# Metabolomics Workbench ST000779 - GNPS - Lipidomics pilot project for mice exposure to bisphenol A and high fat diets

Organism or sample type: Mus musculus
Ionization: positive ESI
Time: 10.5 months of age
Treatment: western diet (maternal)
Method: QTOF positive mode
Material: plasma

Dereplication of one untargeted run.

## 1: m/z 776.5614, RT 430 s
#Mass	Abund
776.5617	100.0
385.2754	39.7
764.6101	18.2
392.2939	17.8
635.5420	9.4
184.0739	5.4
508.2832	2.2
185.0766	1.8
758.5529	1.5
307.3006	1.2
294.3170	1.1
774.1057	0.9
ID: Composition C45H79NO7P+; not identified further. Class: Glycerophospholipids. Estimated probability 1.00.
Peak assignments: 184.0739 C5H15NO4P+; 392.2939 C20H43NO4P+; 508.2832 C27H43NO6P+; 635.5420 C43H71O3+ (C2H8NO4P lost); 776.5617 precursor

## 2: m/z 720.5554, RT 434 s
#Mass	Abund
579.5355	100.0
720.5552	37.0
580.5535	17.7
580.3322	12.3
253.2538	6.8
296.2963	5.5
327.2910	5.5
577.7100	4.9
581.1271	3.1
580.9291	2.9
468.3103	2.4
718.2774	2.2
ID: phosphatidylethanolamine; PE 34:0; C39H78NO8P; [M+H]+. Only the total of carbons and double bonds is known.
Peak assignments: 253.2538 C17H33O+; 296.2963 C19H38NO+; 327.2910 C20H39O3+; 579.5355 C37H71O4+ (C2H8NO4P lost); 720.5552 precursor

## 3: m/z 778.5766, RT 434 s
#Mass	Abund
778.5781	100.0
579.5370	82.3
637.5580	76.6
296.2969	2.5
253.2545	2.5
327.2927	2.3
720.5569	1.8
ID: Composition C45H81NO7P+; not identified further. Class: Glycerophospholipids. Estimated probability 0.97.
Peak assignments: 579.5370 C37H71O4+ (C8H10NO3P lost); 637.5580 C43H73O3+ (C2H8NO4P lost); 778.5781 precursor

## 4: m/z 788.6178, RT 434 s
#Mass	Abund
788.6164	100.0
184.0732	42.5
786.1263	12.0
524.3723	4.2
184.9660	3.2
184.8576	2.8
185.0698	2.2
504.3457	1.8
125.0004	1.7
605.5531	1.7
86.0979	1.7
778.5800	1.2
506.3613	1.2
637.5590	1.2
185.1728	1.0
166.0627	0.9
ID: phosphatidylcholine; PC 36:1; C44H86NO8P; [M+H]+.
Peak assignments: 184.0732 C5H15NO4P+; 504.3457 C26H51NO6P+; 524.3723 C26H55NO7P+; 788.6164 precursor

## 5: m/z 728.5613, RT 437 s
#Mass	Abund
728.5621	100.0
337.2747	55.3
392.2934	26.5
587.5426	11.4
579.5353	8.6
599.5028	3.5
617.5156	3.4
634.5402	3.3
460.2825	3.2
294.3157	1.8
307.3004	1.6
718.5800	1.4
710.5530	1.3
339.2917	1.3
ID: Composition C41H79NO7P+; not identified further. Estimated probability 0.99.
Peak assignments: 337.2747 C21H37O3+; 392.2934 C20H43NO4P+; 460.2825 C23H43NO6P+; 579.5353 C37H71O4+ (C4H8NO3P lost); 587.5426 C39H71O3+ (C2H8NO4P lost); 599.5028 C39H67O4+ (C2H12NO3P lost); 728.5621 precursor

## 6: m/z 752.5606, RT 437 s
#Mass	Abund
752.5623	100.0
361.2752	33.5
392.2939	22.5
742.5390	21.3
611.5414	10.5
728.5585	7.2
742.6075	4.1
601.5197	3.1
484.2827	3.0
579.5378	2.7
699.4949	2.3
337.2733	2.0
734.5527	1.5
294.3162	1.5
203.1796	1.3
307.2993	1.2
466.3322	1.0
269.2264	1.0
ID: Lipid PE O-38:5 (C43H78NO7P, [M+H]+); chains and positions are not fixed. Estimated probability 0.94.
Peak assignments: 294.3162 C20H40N+; 337.2733 C21H37O3+; 361.2752 C23H37O3+; 392.2939 C20H43NO4P+; 484.2827 C25H43NO6P+; 579.5378 C37H71O4+ (C6H8NO3P lost); 601.5197 C39H69O4+ (C4H10NO3P lost); 611.5414 C41H71O3+ (C2H8NO4P lost); 734.5527 C43H77NO6P+ (H2O lost); 752.5623 precursor

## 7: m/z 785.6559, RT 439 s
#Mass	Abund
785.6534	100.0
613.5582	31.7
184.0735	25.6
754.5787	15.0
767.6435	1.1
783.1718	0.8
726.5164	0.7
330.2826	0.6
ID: [M+H]+ of SM 40:2;O2, C45H89N2O6P (rule-based lipid annotation).
Peak assignments: 184.0735 C5H15NO4P+; 785.6534 precursor

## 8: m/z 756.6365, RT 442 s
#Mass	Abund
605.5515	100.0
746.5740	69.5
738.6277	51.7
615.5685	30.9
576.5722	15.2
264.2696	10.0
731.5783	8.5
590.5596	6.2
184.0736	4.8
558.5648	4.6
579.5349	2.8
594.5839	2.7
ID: Likely formula C44H85NO8 ([M+H]+, ion C44H86NO8+). Class: Sphingolipids. Estimated probability 0.94.
Peak assignments: 264.2696 C18H34N+; 558.5648 C38H72NO+ (C6H14O7 lost); 576.5722 C38H74NO2+ (C6H12O6 lost); 605.5515 C39H73O4+ (C5H13NO4 lost); 738.6277 C44H84NO7+ (H2O lost)

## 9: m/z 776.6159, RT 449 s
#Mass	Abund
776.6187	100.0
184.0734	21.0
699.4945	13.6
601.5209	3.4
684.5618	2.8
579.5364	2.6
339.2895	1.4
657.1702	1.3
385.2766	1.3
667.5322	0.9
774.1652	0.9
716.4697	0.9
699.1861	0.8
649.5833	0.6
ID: PC 35:0, C43H86NO8P, [M+H]+; phosphatidylcholine by its class-specific fragments.
Peak assignments: 184.0734 C5H15NO4P+; 339.2895 C21H39O3+; 385.2766 C25H37O3+; 579.5364 C37H71O4+ (C6H16NO4P lost); 667.5322 C36H76O8P+ (C7H11N lost); 776.6187 precursor

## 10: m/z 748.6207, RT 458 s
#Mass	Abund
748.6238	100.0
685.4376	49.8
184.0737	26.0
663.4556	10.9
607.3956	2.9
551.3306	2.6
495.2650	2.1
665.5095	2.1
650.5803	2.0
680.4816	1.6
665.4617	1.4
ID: ether phosphatidylcholine; PC O-34:0; C42H86NO7P; [M+H]+.
Peak assignments: 184.0737 C5H15NO4P+; 748.6238 precursor

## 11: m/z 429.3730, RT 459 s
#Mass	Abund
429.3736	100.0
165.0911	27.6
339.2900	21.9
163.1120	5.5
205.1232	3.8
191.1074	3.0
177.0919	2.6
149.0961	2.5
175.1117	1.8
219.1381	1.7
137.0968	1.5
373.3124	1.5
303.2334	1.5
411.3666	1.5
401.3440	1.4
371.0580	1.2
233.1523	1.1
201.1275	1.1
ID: Composition C29H49O2+; not identified further. Estimated probability 0.99.
Ranked candidates: 0.12 Cc1c(C)c2c(c(C)c1O)C=CC(C)(CCCC(C)CCCC(C)CCCC(C)C)O2 as [M+H]+; 0.09 Tocopherylquinone, CC1=C(C)C(=O)C(CCC(C)(O)CCCC(C)CCCC(C)CCCC(C)C)=C(C)C1=O as [M+H-H2O]+; 0.04 Cc1c(C)c2c(c(C)c1O)CCC(C)(CCCC(C)CCCC(C)CCCC(C)(C)O)O2 as [M+H-H2O]+; 0.03 13-hydroxy-alpha-tocopherol, Cc1c(C)c2c(c(C)c1O)CCC(C)(CCCC(C)CCCC(C)CCCC(C)CO)O2 as [M+H-H2O]+; 0.72 other
Peak assignments: 137.0968 C9H13O+; 149.0961 C10H13O+; 163.1120 C11H15O+; 165.0911 C10H13O2+; 175.1117 C12H15O+; 177.0919 C11H13O2+; 191.1074 C12H15O2+; 205.1232 C13H17O2+; 219.1381 C14H19O2+; 303.2334 C20H31O2+ (C9H18 lost); 373.3124 C25H41O2+ (C4H8 lost); 401.3440 C27H45O2+ (C2H4 lost); 429.3736 precursor

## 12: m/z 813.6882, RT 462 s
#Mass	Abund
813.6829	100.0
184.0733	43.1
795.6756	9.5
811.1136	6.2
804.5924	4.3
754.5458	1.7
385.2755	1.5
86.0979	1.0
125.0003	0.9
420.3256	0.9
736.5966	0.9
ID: sphingomyelin; SM 42:2;O2; C47H93N2O6P; [M+H]+.
Peak assignments: 184.0733 C5H15NO4P+; 795.6756 C47H92N2O5P+ (H2O lost); 813.6829 precursor

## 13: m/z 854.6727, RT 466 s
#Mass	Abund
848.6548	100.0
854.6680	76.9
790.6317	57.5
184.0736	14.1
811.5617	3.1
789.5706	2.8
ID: Unassigned.

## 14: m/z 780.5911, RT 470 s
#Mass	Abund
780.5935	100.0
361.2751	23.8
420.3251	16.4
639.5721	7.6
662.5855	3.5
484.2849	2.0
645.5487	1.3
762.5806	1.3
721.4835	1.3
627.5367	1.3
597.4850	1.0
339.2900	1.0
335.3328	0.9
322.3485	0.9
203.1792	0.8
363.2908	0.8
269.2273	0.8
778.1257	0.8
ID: Likely formula C45H82NO7P ([M+H]+, ion C45H83NO7P+). Class: Glycerophospholipids. Estimated probability 0.98.
Peak assignments: 339.2900 C21H39O3+; 361.2751 C23H37O3+; 420.3251 C22H47NO4P+; 484.2849 C25H43NO6P+; 597.4850 C32H70O7P+ (C13H13N lost); 627.5367 C41H71O4+ (C4H12NO3P lost); 639.5721 C43H75O3+ (C2H8NO4P lost); 762.5806 C45H81NO6P+ (H2O lost); 780.5935 precursor

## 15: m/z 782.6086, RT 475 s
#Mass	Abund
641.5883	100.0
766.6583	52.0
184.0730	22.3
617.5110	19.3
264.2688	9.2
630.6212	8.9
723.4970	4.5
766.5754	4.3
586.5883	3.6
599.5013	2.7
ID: Composition C45H85NO7P+; not identified further. Estimated probability 0.94.
Peak assignments: 184.0730 C5H15NO4P+; 264.2688 C18H34N+; 630.6212 C42H80NO2+ (C3H5O5P lost); 641.5883 C43H77O3+ (C2H8NO4P lost); 766.5754 C44H81NO7P+ (CH4 lost)

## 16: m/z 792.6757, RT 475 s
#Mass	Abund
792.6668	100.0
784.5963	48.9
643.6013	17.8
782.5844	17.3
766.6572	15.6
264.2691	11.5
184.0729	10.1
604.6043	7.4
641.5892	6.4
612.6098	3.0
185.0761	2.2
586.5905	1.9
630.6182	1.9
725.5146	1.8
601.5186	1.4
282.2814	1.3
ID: No confident match or formula.

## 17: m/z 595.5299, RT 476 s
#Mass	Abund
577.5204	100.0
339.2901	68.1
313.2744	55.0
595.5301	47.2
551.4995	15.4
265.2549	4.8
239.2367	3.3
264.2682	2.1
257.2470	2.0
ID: Composition C37H71O5+; not identified further. Class: Glycerolipids. Estimated probability 1.00.
Peak assignments: 265.2549 C18H33O+; 313.2744 C19H37O3+; 339.2901 C21H39O3+; 577.5204 C37H69O4+ (H2O lost); 595.5301 precursor

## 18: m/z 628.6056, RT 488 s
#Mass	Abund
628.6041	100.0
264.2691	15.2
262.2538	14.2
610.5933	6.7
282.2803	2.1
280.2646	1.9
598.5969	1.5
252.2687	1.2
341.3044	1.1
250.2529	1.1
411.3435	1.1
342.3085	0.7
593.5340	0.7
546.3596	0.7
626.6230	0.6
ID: Lipid: Cer 42:3;O2 (C42H79NO3, [M+H-H2O]+).
Peak assignments: 250.2529 C17H32N+; 252.2687 C17H34N+; 262.2538 C18H32N+; 264.2691 C18H34N+; 280.2646 C18H34NO+; 282.2803 C18H36NO+; 598.5969 C41H76NO+ (CH2O lost); 610.5933 C42H76NO+ (H2O lost); 628.6041 precursor

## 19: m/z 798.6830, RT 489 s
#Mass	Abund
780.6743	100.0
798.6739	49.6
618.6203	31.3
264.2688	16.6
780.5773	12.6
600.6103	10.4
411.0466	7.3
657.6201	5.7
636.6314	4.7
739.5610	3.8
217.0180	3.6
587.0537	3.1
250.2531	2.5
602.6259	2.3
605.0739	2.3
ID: Likely formula C47H91NO8 ([M+H]+, ion C47H92NO8+). Estimated probability 0.98.
Peak assignments: 264.2688 C18H34N+; 600.6103 C41H78NO+ (C6H14O7 lost); 618.6203 C41H80NO2+ (C6H12O6 lost); 636.6314 C41H82NO3+ (C6H10O5 lost); 657.6201 C44H81O3+ (C3H11NO5 lost); 780.6743 C47H90NO7+ (H2O lost)

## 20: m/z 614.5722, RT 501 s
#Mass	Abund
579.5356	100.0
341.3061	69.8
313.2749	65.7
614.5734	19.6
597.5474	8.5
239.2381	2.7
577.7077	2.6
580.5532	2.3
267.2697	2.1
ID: Level 3: DG 16:0_18:0 | C37H72O5 | [M+NH4]+.
Peak assignments: 313.2749 C19H37O3+; 341.3061 C21H41O3+; 579.5356 C37H71O4+ (H2O + NH3 lost); 597.5474 C37H73O5+ (NH3 lost); 614.5734 precursor

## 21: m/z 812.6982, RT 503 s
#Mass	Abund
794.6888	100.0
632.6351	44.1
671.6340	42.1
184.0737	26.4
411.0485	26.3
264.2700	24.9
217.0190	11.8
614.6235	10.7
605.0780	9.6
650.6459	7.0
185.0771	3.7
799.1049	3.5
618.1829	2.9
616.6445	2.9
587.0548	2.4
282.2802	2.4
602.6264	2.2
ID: Lipid HexCer 42:1;O2 (C48H93NO8, [M+H]+); chains and positions are not fixed. Estimated probability 0.94.
Peak assignments: 184.0737 C9H12O4+•; 264.2700 C18H34N+; 614.6235 C42H80NO+ (C6H14O7 lost); 632.6351 C42H82NO2+ (C6H12O6 lost); 650.6459 C42H84NO3+ (C6H10O5 lost); 671.6340 C45H83O3+ (C3H11NO5 lost); 794.6888 C48H92NO7+ (H2O lost)

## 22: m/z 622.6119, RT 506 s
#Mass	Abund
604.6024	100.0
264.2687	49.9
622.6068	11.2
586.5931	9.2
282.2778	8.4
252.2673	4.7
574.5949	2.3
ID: Likely formula C40H79NO3 ([M+H]+, ion C40H80NO3+). Estimated probability 1.00.
Peak assignments: 264.2687 C18H34N+; 586.5931 C40H76NO+ (2 H2O lost); 604.6024 C40H78NO2+ (H2O lost)

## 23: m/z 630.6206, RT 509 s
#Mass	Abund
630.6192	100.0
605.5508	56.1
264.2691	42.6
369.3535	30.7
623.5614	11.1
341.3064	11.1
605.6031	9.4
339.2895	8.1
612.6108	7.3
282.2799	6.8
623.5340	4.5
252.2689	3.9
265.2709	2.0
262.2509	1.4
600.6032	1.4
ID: Cer 18:1;O2/24:1, C42H81NO3, [M+H-H2O]+; ceramide by its class-specific fragments.
Peak assignments: 252.2689 C17H34N+; 264.2691 C18H34N+; 282.2799 C18H36NO+; 612.6108 C42H78NO+ (H2O lost); 630.6192 precursor

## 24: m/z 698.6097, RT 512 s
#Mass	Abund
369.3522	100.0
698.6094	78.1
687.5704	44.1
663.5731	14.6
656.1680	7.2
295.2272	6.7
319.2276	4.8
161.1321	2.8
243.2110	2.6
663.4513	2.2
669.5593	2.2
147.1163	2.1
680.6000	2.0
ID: Likely formula C45H76O4 ([M+NH4]+, ion C45H80NO4+). Class: Steroids and steroid derivatives. Estimated probability 0.95.
Peak assignments: 295.2272 C18H31O3+; 319.2276 C20H31O3+; 369.3522 C27H45+; 663.5731 C45H75O3+ (H2O + NH3 lost); 698.6094 precursor

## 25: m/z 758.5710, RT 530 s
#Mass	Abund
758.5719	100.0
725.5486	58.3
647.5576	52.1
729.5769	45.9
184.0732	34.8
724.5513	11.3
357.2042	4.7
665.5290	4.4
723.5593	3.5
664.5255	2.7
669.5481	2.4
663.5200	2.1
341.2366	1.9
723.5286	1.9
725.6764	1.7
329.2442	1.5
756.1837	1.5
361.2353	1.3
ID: phosphatidylcholine; PC 34:2; C42H80NO8P; [M+H]+.
Peak assignments: 184.0732 C5H15NO4P+; 357.2042 C15H34O7P+; 647.5576 C41H76O3P+ (CH5NO5 lost); 665.5290 C40H74O5P+ (C2H7NO3 lost); 669.5481 C36H78O8P+ (C6H3N lost); 758.5719 precursor

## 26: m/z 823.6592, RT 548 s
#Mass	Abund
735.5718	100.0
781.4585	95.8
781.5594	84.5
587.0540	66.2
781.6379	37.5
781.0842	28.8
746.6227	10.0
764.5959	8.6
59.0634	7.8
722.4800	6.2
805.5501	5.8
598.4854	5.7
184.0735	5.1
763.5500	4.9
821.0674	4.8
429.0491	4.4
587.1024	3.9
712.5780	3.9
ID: Unassigned.

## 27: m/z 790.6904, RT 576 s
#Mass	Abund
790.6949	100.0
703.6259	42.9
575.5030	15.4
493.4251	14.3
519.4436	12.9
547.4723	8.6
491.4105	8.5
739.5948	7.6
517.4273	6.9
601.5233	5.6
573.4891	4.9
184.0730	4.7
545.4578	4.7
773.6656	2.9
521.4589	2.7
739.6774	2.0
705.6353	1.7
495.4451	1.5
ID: triacylglycerol; TG 46:3; C49H88O6; [M+NH4]+.
Peak assignments: 491.4105 C31H55O4+; 493.4251 C31H57O4+; 517.4273 C33H57O4+; 519.4436 C33H59O4+; 521.4589 C33H61O4+; 545.4578 C35H61O4+; 547.4723 C35H63O4+; 573.4891 C37H65O4+; 575.5030 C37H67O4+; 601.5233 C39H69O4+ (C10H23NO2 lost); 703.6259 C45H83O5+ (C4H9NO lost); 773.6656 C49H89O6+ (NH3 lost); 790.6949 precursor

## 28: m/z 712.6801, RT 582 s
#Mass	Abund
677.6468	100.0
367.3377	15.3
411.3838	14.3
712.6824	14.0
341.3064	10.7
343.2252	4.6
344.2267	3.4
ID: Likely formula C44H86O5 ([M+NH4]+, ion C44H90NO5+). Estimated probability 0.99.
Peak assignments: 341.3064 C21H41O3+; 367.3377 C27H43+; 411.3838 C26H51O3+; 677.6468 C44H85O4+ (H2O + NH3 lost); 712.6824 precursor

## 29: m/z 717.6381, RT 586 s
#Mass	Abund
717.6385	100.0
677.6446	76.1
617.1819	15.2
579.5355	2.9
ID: Best ion formula, uncertain: C44H86NaO5+.
